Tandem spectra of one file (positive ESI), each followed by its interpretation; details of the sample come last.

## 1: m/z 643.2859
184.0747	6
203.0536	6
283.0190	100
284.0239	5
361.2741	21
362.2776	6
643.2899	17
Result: Lipid LPI 20:4 (C29H49O12P, [M+Na]+); chains and positions are not fixed. Retention 398 s.
Peak assignments: 643.2899: C29H49NaO12P+ precursor; 361.2741: C23H37O3+; 283.0190: C6H13NaO9P+; 203.0536: C6H12NaO6+

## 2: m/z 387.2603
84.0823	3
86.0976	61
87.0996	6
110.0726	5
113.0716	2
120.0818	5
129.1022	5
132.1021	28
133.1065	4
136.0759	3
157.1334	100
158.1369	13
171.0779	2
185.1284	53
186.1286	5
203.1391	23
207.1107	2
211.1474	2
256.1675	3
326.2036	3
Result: Likely formula C18H34N4O5 ([M+H]+, ion C18H35N4O5+). Retention 247 s.
Possible structures for C18H34N4O5 [M+H]+ (probability): CCC(C)C(N)C(=O)NC(C)C(=O)NC(C)C(=O)NC(C(=O)O)C(C)CC 5%; CC(C)CC(N)C(=O)NC(C)C(=O)NC(C)C(=O)NC(CC(C)C)C(=O)O (in silico) 4%; CC(C)CC(NC(=O)C(C)NC(=O)C(CC(C)C)NC(=O)C(C)N)C(=O)O 4%; other 87%
Peak assignments: 203.1391: C9H19N2O3+; 186.1286: C13H16N+; 185.1284: C9H17N2O2+; 157.1334: C8H17N2O+; 132.1021: C6H14NO2+; 129.1022: C6H13N2O+; 120.0818: C8H10N+

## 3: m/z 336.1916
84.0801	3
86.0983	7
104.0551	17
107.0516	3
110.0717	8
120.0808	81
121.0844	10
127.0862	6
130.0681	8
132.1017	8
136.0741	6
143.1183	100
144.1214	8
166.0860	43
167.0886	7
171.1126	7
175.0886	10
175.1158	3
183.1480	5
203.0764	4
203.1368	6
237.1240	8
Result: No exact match. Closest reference: Valylphenylalanine, CC(C)C(N)C(=O)NC(Cc1ccccc1)C(=O)O ([M+H]+ 265.1547), shifted by +71.0371 (+C3H5NO). (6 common, 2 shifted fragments) Ion C17H26N3O4+, neutral C17H25N3O4. The link is tentative. Retention 234 s.
Peak assignments: 237.1240: C12H17N2O3+ loss of C5H9NO; 166.0860: C9H12NO2+; 143.1183: C7H15N2O+; 120.0808: C8H10N+

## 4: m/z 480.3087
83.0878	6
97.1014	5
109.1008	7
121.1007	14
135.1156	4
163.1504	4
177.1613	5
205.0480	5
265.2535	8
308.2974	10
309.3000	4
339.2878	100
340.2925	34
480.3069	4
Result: Level 3: LPE 18:1 | C23H46NO7P | [M+H]+. Retention 396 s.
Peak assignments: 480.3069: C23H47NO7P+ precursor; 265.2535: C18H33O+; 205.0480: C4H14O7P+; 121.1007: C9H13+; 109.1008: C8H13+; 97.1014: C7H13+

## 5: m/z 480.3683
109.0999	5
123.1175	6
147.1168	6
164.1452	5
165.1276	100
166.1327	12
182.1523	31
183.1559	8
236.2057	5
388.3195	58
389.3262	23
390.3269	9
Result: The ion is C28H50NO5+. Retention 454 s.
Peak assignments: 389.3262: C22H45O5+ loss of C6H5N; 165.1276: C11H17O+; 147.1168: C11H15+; 123.1175: C9H15+

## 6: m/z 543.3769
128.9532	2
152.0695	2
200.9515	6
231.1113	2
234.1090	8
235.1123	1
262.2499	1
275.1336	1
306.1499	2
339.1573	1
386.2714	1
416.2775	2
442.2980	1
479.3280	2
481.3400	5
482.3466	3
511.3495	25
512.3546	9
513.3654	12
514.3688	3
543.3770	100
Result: Likely formula C30H52N2O5 ([M+Na]+, ion C30H52N2NaO5+). Retention 468 s.
Peak assignments: 543.3770: C30H52N2NaO5+ precursor; 513.3654: C29H50N2NaO4+ loss of CH2O; 511.3495: C29H48N2NaO4+ loss of CH4O; 482.3466: C28H47N2NaO3+•; 481.3400: C28H46N2NaO3+ loss of C2H6O2; 442.2980: C27H40NO4+; 416.2775: C23H39NNaO4+; 386.2714: C24H36NO3+; 262.2499: C16H33NNa+; 231.1113: C11H16N2NaO2+

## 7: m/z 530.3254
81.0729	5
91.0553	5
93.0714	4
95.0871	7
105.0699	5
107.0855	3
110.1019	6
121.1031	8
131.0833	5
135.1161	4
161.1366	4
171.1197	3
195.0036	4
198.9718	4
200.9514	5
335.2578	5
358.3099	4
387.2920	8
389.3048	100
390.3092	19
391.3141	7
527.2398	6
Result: LPE 22:4, C27H48NO7P, [M+H]+; lysophosphatidylethanolamine by its class-specific fragments. Retention 404 s.
Peak assignments: 389.3048: C25H41O3+; 387.2920: C25H39O3+; 358.3099: C24H40NO+; 335.2578: C21H35O3+; 135.1161: C10H15+; 105.0699: C8H9+; 91.0553: C7H7+

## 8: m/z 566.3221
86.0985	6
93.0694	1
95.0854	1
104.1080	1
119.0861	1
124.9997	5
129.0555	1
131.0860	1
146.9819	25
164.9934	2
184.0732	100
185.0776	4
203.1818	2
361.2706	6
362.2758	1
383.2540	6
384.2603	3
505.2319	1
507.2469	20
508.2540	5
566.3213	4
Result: The ion is C28H50NNaO7P+. Retention 383 s.
Peak assignments: 566.3213: C28H50NNaO7P+ precursor; 507.2469: C25H41NaO7P+ loss of C3H9N; 361.2706: C21H38NaO3+; 146.9819: C2H5NaO4P+

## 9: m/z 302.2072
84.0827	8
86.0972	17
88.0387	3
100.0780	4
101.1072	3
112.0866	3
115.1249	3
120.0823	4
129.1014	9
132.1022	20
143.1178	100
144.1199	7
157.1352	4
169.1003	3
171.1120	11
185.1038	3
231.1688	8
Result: Likely formula C14H27N3O4 ([M+H]+, ion C14H28N3O4+). Retention 222 s.
Possible structures for C14H27N3O4 [M+H]+ (probability): Ala-Val-Leu, CC(C)CC(NC(=O)C(NC(=O)C(C)N)C(C)C)C(=O)O 9%; Ala-Val-Ile, CCC(C)C(NC(=O)C(NC(=O)C(C)N)C(C)C)C(=O)O 6%; other 85%
Peak assignments: 143.1178: C7H15N2O+; 132.1022: C6H14NO2+; 86.0972: C5H12N+

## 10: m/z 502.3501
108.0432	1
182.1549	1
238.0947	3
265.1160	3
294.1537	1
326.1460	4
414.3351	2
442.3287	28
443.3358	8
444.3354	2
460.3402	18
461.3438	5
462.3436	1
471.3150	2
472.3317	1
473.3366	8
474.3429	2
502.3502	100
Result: The ion is C28H49NNaO5+. This ion alone may not settle the call. Retention 452 s.
Peak assignments: 502.3502: C28H49NNaO5+ precursor; 460.3402: C26H47NNaO4+ loss of C2H2O; 443.3358: C26H46NNaO3+•; 442.3287: C26H45NNaO3+ loss of C2H4O2; 182.1549: C11H20NO+

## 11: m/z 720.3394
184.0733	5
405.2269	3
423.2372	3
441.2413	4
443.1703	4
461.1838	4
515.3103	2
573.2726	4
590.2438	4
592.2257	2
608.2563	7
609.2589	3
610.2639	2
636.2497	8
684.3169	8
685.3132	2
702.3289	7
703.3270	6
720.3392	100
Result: Formula only (level 4): C38H46FN5O8, [M+H]+. Retention 418 s.
Peak assignments: 720.3392: C38H47FN5O8+ precursor; 702.3289: C38H45FN5O7+ loss of H2O; 636.2497: C32H35FN5O8+ loss of C6H12; 608.2563: C36H35FN3O5+; 592.2257: C35H31FN3O5+; 184.0733: C4H11FN3O4+

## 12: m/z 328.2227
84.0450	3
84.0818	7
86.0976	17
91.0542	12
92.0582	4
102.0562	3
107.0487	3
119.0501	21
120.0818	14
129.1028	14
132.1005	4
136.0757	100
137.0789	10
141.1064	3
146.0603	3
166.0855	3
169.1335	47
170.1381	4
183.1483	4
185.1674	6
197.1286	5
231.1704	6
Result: Likely formula C16H29N3O4 ([M+H]+, ion C16H30N3O4+). Retention 229 s.
Peak assignments: 231.1704: C11H23N2O3+ loss of C5H7NO; 197.1286: C10H17N2O2+; 169.1335: C9H17N2O+; 136.0757: C8H10NO+; 129.1028: C6H13N2O+; 120.0818: C8H10N+; 119.0501: C8H7O+; 91.0542: C7H7+; 84.0818: C5H10N+

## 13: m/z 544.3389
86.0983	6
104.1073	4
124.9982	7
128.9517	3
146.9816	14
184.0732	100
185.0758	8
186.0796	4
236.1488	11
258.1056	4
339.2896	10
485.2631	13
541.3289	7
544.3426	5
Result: The ion is C26H52NNaO7P+. Retention 402 s.
Peak assignments: 544.3426: C26H52NNaO7P+ precursor; 485.2631: C23H43NaO7P+ loss of C3H9N; 339.2896: C21H39O3+; 146.9816: C2H5NaO4P+

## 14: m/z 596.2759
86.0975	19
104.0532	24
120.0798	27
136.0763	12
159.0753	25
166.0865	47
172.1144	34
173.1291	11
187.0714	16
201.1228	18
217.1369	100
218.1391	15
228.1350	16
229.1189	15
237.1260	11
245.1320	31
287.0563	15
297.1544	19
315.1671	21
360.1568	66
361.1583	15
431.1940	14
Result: Likely formula C27H41N5O8S ([M+H]+, ion C27H42N5O8S+). Retention 257 s.
Possible structures for C27H41N5O8S [M+H]+ (probability): CSCCC(N)C(=O)NC(CC(C)C)C(=O)NC(CC(=O)O)C(=O)NC(C)C(=O)NC(Cc1ccccc1)C(=O)O (in silico) 19%; other 81%
Peak assignments: 315.1671: C13H23N4O5+; 229.1189: C10H17N2O4+; 228.1350: C10H18N3O3+; 217.1369: C10H21N2OS+; 201.1228: C9H17N2O3+; 187.0714: C7H11N2O4+; 173.1291: C8H17N2O2+; 166.0865: C9H12NO2+; 136.0763: C8H10NO+; 104.0532: C4H10NS+; 86.0975: C5H12N+

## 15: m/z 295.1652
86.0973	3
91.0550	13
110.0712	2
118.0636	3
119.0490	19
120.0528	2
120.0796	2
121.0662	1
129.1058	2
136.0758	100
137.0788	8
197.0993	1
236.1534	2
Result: H-Tyr-Leu-OH, CC(C)CC(NC(=O)C(N)Cc1ccc(O)cc1)C(=O)O or a close isomer (C15H22N2O4, [M+H]+). Retention 217 s.
Possible structures for C15H22N2O4 [M+H]+ (probability): H-Tyr-Leu-OH, CC(C)CC(NC(=O)C(N)Cc1ccc(O)cc1)C(=O)O 41%; H-Tyr-Ile-OH, CCC(C)C(NC(=O)C(N)Cc1ccc(O)cc1)C(=O)O 9%; other 50%
Peak assignments: 136.0758: C8H10NO+; 119.0490: C8H7O+; 91.0550: C7H7+

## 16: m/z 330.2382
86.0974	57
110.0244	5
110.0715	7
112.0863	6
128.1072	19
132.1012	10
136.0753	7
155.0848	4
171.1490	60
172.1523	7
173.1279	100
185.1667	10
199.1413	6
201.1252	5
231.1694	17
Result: Likely formula C16H31N3O4 ([M+H]+, ion C16H32N3O4+). Retention 235 s.
Peak assignments: 231.1694: C11H23N2O3+ loss of C5H9NO; 173.1279: C8H17N2O2+; 171.1490: C9H19N2O+; 155.0848: C12H11+; 136.0753: C8H10NO+; 132.1012: C6H14NO2+; 128.1072: C7H14NO+; 112.0863: C5H10N3+; 110.0715: C5H8N3+; 110.0244: C5H4NO2+; 86.0974: C5H12N+

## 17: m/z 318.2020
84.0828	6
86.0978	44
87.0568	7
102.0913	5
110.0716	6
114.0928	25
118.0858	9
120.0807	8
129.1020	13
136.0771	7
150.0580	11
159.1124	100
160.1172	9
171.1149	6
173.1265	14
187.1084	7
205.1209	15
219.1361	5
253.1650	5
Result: Likely formula C14H27N3O5 ([M+H]+, ion C14H28N3O5+). Retention 221 s.
Possible structures for C14H27N3O5 [M+H]+ (probability): Ser-Val-Leu, CC(C)CC(NC(=O)C(NC(=O)C(N)CO)C(C)C)C(=O)O 9%; Leu-Ser-Val, CC(C)CC(N)C(=O)NC(CO)C(=O)NC(C(=O)O)C(C)C 4%; other 87%
Peak assignments: 205.1209: C11H15N3O+•; 187.1084: C8H15N2O3+; 159.1124: C7H15N2O2+; 129.1020: C6H13N2O+; 120.0807: C8H10N+; 118.0858: C5H12NO2+; 110.0716: C5H8N3+; 102.0913: C5H12NO+

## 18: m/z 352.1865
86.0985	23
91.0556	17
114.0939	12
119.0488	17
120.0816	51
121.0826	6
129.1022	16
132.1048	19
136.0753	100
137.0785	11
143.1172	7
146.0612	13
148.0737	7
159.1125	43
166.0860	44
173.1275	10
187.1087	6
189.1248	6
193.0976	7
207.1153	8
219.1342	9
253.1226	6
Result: Likely formula C17H25N3O5 ([M+H]+, ion C17H26N3O5+). Retention 231 s.
Peak assignments: 219.1342: C9H19N2O4+; 193.0976: C10H13N2O2+; 189.1248: C8H17N2O3+; 187.1087: C8H15N2O3+; 166.0860: C9H12NO2+; 159.1125: C7H15N2O2+; 146.0612: C9H8NO+; 143.1172: C7H15N2O+; 136.0753: C8H10NO+; 129.1022: C6H13N2O+; 120.0816: C8H10N+; 119.0488: C8H7O+

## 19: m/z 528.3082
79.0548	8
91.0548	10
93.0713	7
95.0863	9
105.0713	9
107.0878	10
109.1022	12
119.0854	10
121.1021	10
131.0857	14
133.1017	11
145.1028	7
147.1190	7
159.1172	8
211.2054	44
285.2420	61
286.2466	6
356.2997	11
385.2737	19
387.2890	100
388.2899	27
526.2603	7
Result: Lipid: LPE 22:5 (C27H46NO7P, [M+H]+). Double-bond position and branching are not determined. Retention 388 s.
Peak assignments: 387.2890: C25H39O3+; 285.2420: C17H33O3+; 211.2054: C14H27O+; 159.1172: C12H15+; 133.1017: C10H13+; 131.0857: C10H11+; 121.1021: C9H13+; 119.0854: C9H11+; 109.1022: C8H13+; 95.0863: C7H11+; 91.0548: C7H7+; 79.0548: C6H7+

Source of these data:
Organism or sample type: Kyphosus cinerascens
Instrument: maXis
Preparation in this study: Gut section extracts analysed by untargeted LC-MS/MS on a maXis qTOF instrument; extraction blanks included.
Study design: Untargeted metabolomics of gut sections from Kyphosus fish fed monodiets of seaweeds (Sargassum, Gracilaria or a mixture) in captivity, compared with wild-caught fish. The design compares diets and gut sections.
Setting: wild-caught
Material: stomach
Treatment: wild diet
Study: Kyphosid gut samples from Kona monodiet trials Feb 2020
Tags: fish, seaweed, digestion, metabolomics
